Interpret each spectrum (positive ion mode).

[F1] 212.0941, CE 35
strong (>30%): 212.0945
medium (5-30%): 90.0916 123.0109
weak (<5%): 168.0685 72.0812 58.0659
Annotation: The ion is C7H18NO4S+. Likely class: Organic sulfonic acids and derivatives. (p = 1.00). Elutes at 20.8 min.
Fragment ions: m/z 212.0945 C7H18NO4S+ (precursor) | m/z 168.0685 C5H14NO3S+ | m/z 123.0109 C3H7O3S+ | m/z 90.0916 C4H12NO+ | m/z 72.0812 C4H10N+ | m/z 58.0659 C3H8N+

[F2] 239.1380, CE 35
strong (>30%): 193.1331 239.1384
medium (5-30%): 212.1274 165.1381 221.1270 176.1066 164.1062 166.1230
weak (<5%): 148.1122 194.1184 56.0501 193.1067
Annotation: The ion is C12H19N2O3+. Likely class: Carboxylic acids and derivatives. (p = 0.98). Elutes at 20.8 min.
Fragment ions: m/z 239.1384 C12H19N2O3+ (precursor) | m/z 212.1274 C11H18NO3+ | m/z 194.1184 C11H16NO2+ | m/z 193.1331 C11H17N2O+ | m/z 176.1066 C11H14NO+ | m/z 166.1230 C10H16NO+ | m/z 165.1381 C10H17N2+ | m/z 164.1062 C10H14NO+ | m/z 148.1122 C10H14N+
Candidates for C12H18N2O3 [M+H]+, with the chance of each: O=C(O)C1C2CNCC(C2)C2CCCC(=O)N21, p=0.04 | 2-amino-6-(2-formyl-5-methylpyrrol-1-yl)hexanoic acid, Cc1ccc(C=O)n1CCCCC(N)C(=O)O (in silico), p=0.04 | O=C(O)C1CC2(CN1)CC1(CCCC1)NC2=O, p=0.03 | none of these, p=0.89

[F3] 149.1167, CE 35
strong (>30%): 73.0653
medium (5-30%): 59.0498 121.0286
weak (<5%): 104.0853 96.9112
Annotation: C7H17O3+; most likely C7H16O3 as [M+H]+. No structure assigned. Likely class: Organooxygen compounds. (p = 0.98). Elutes at 20.8 min.
Fragment ions: m/z 73.0653 C4H9O+ | m/z 59.0498 C3H7O+
Candidates for C7H16O3 [M+H]+, with the chance of each: 1-(1-methoxypropan-2-yloxy)propan-2-ol, COCC(C)OCC(C)O, p=0.21 | 2-(2-methoxypropoxy)propan-1-ol, COC(C)COC(C)CO, p=0.03 | none of these, p=0.76

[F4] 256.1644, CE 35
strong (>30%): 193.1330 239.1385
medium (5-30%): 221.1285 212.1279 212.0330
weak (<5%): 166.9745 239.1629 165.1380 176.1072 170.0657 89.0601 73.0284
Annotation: C12H22N3O3+; most likely C12H18N2O3 as [M+NH4]+. No structure assigned. (p = 0.94). Elutes at 21.0 min.
Fragment ions: m/z 239.1385 C12H19N2O3+ | m/z 221.1285 C12H17N2O2+ | m/z 212.1279 C11H18NO3+ | m/z 193.1330 C11H17N2O+

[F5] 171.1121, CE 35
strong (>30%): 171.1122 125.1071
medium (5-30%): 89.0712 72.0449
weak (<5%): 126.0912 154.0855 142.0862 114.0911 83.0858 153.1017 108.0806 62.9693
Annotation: The ion is C8H15N2O2+. (p = 0.99). Elutes at 21.1 min.
Fragment ions: m/z 171.1122 C8H15N2O2+ (precursor) | m/z 154.0855 C8H12NO2+ | m/z 153.1017 C8H13N2O+ | m/z 142.0862 C7H12NO2+ | m/z 126.0912 C7H12NO+ | m/z 125.1071 C7H13N2+ | m/z 114.0911 C6H12NO+ | m/z 89.0712 C3H9N2O+ | m/z 83.0858 C6H11+ | m/z 72.0449 C3H6NO+
Candidates for C8H14N2O2 [M+H]+, with the chance of each: 1,5-diazecane-2,6-dione, O=C1CCCCNC(=O)CCN1, p=0.10 | none of these, p=0.90

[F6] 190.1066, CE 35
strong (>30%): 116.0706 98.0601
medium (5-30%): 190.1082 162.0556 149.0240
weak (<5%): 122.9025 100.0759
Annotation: The ion is C8H16NO4+. Likely class: Carboxylic acids and derivatives. (p = 1.00). Elutes at 21.1 min.
Fragment ions: m/z 190.1082 C8H16NO4+ (precursor) | m/z 116.0706 C5H10NO2+ | m/z 100.0759 C5H10NO+ | m/z 98.0601 C5H8NO+

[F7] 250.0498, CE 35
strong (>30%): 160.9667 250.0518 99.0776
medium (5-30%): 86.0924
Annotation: The ion is C7H17KNO4S+. Another ion of the same compound would help confirm this. (p = 0.97). Elutes at 21.1 min.
Fragment ions: m/z 250.0518 C7H17KNO4S+ (precursor) | m/z 160.9667 C3H6KO3S+

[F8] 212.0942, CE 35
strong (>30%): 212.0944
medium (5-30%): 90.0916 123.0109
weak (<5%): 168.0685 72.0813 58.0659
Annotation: The ion is C7H18NO4S+. Likely class: Organic sulfonic acids and derivatives. (p = 1.00). Elutes at 21.2 min.
Fragment ions: m/z 212.0944 C7H18NO4S+ (precursor) | m/z 168.0685 C5H14NO3S+ | m/z 123.0109 C3H7O3S+ | m/z 90.0916 C4H12NO+ | m/z 72.0813 C4H10N+ | m/z 58.0659 C3H8N+

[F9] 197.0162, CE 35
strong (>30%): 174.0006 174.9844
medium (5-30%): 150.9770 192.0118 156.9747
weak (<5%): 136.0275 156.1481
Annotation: Unassigned. Elutes at 21.2 min.

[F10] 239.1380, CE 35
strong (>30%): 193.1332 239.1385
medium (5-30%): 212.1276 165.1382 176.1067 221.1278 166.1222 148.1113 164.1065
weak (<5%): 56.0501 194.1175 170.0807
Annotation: The ion is C12H19N2O3+. Likely class: Carboxylic acids and derivatives. (p = 0.98). Elutes at 21.2 min.
Fragment ions: m/z 239.1385 C12H19N2O3+ (precursor) | m/z 221.1278 C12H17N2O2+ | m/z 212.1276 C11H18NO3+ | m/z 193.1332 C11H17N2O+ | m/z 176.1067 C11H14NO+ | m/z 166.1222 C10H16NO+ | m/z 165.1382 C10H17N2+ | m/z 164.1065 C10H14NO+ | m/z 148.1113 C10H14N+ | m/z 56.0501 C3H6N+
Candidates for C12H18N2O3 [M+H]+, with the chance of each: O=C(O)C1C2CNCC(C2)C2CCCC(=O)N21, p=0.04 | 2-amino-6-(2-formyl-5-methylpyrrol-1-yl)hexanoic acid, Cc1ccc(C=O)n1CCCCC(N)C(=O)O (in silico), p=0.04 | O=C(O)C1CC2(CN1)CC1(CCCC1)NC2=O, p=0.03 | none of these, p=0.89

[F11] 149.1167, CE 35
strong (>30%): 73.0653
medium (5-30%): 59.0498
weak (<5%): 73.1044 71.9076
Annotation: The ion is C7H17O3+. Likely class: Organooxygen compounds. (p = 0.99). Elutes at 21.3 min.
Fragment ions: m/z 73.0653 C4H9O+ | m/z 59.0498 C3H7O+

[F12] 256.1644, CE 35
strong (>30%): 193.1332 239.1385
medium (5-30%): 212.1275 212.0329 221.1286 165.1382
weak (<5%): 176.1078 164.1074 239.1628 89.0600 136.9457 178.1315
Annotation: C12H22N3O3+; most likely C12H18N2O3 as [M+NH4]+. No structure assigned. (p = 0.94). Elutes at 21.4 min.
Fragment ions: m/z 239.1385 C12H19N2O3+ | m/z 221.1286 C12H17N2O2+ | m/z 212.1275 C11H18NO3+ | m/z 193.1332 C11H17N2O+ | m/z 176.1078 C11H14NO+ | m/z 165.1382 C10H17N2+

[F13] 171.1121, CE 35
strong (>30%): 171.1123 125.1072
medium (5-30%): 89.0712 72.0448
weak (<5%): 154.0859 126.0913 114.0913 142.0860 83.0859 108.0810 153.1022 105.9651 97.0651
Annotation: The ion is C8H15N2O2+. (p = 0.99). Elutes at 21.5 min.
Fragment ions: m/z 171.1123 C8H15N2O2+ (precursor) | m/z 154.0859 C8H12NO2+ | m/z 142.0860 C7H12NO2+ | m/z 126.0913 C7H12NO+ | m/z 125.1072 C7H13N2+ | m/z 114.0913 C6H12NO+ | m/z 108.0810 C7H10N+ | m/z 89.0712 C3H9N2O+ | m/z 83.0859 C6H11+ | m/z 72.0448 C3H6NO+
Candidates for C8H14N2O2 [M+H]+, with the chance of each: 1,5-diazecane-2,6-dione, O=C1CCCCNC(=O)CCN1, p=0.10 | none of these, p=0.90

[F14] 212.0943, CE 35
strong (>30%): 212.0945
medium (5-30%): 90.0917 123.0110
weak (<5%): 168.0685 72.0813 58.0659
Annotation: The ion is C7H18NO4S+. Likely class: Organic sulfonic acids and derivatives. (p = 1.00). Elutes at 21.6 min.
Fragment ions: m/z 212.0945 C7H18NO4S+ (precursor) | m/z 168.0685 C5H14NO3S+ | m/z 123.0110 C3H7O3S+ | m/z 90.0917 C4H12NO+ | m/z 72.0813 C4H10N+ | m/z 58.0659 C3H8N+

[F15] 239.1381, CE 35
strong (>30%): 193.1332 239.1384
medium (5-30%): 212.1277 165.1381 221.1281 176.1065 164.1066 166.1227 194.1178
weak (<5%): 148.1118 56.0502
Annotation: The ion is C12H19N2O3+. Likely class: Carboxylic acids and derivatives. (p = 0.98). Elutes at 21.7 min.
Fragment ions: m/z 239.1384 C12H19N2O3+ (precursor) | m/z 221.1281 C12H17N2O2+ | m/z 212.1277 C11H18NO3+ | m/z 194.1178 C11H16NO2+ | m/z 193.1332 C11H17N2O+ | m/z 176.1065 C11H14NO+ | m/z 166.1227 C10H16NO+ | m/z 165.1381 C10H17N2+ | m/z 164.1066 C10H14NO+ | m/z 148.1118 C10H14N+ | m/z 56.0502 C3H6N+
Candidates for C12H18N2O3 [M+H]+, with the chance of each: O=C(O)C1C2CNCC(C2)C2CCCC(=O)N21, p=0.04 | 2-amino-6-(2-formyl-5-methylpyrrol-1-yl)hexanoic acid, Cc1ccc(C=O)n1CCCCC(N)C(=O)O (in silico), p=0.04 | O=C(O)C1CC2(CN1)CC1(CCCC1)NC2=O, p=0.03 | none of these, p=0.89

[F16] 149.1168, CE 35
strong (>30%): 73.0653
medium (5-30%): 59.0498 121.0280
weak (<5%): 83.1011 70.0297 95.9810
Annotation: C7H17O3+; most likely C7H16O3 as [M+H]+. No structure assigned. Likely class: Organooxygen compounds. (p = 0.98). Elutes at 21.7 min.
Fragment ions: m/z 73.0653 C4H9O+ | m/z 59.0498 C3H7O+
Candidates for C7H16O3 [M+H]+, with the chance of each: 1-(1-methoxypropan-2-yloxy)propan-2-ol, COCC(C)OCC(C)O, p=0.21 | 2-(2-methoxypropoxy)propan-1-ol, COC(C)COC(C)CO, p=0.03 | none of these, p=0.76

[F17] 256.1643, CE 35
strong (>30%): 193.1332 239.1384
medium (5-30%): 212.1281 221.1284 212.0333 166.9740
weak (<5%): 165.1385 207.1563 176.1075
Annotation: C12H22N3O3+; most likely C12H18N2O3 as [M+NH4]+. No structure assigned. (p = 0.94). Elutes at 21.8 min.
Fragment ions: m/z 239.1384 C12H19N2O3+ | m/z 221.1284 C12H17N2O2+ | m/z 212.1281 C11H18NO3+ | m/z 193.1332 C11H17N2O+ | m/z 165.1385 C10H17N2+

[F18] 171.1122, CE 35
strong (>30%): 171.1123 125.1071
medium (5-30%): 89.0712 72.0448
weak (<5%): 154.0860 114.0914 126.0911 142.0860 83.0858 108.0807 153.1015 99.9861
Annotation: The ion is C8H15N2O2+. (p = 0.99). Elutes at 21.9 min.
Fragment ions: m/z 171.1123 C8H15N2O2+ (precursor) | m/z 154.0860 C8H12NO2+ | m/z 153.1015 C8H13N2O+ | m/z 142.0860 C7H12NO2+ | m/z 126.0911 C7H12NO+ | m/z 125.1071 C7H13N2+ | m/z 114.0914 C6H12NO+ | m/z 108.0807 C7H10N+ | m/z 89.0712 C3H9N2O+ | m/z 83.0858 C6H11+ | m/z 72.0448 C3H6NO+
Candidates for C8H14N2O2 [M+H]+, with the chance of each: 1,5-diazecane-2,6-dione, O=C1CCCCNC(=O)CCN1, p=0.10 | none of these, p=0.90

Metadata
Species: Mus musculus
Mass spectrometer: Thermo Q Exactive Orbitrap
Study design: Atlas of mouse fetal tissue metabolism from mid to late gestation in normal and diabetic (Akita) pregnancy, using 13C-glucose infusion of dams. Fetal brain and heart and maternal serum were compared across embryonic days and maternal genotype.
This injection: time: embryonic day 12; genotype: wild type dam; treatment: 13C-glucose infusion of dam for 3 hours; health: normal pregnancy (euglycemic); material: fetal brain
Title: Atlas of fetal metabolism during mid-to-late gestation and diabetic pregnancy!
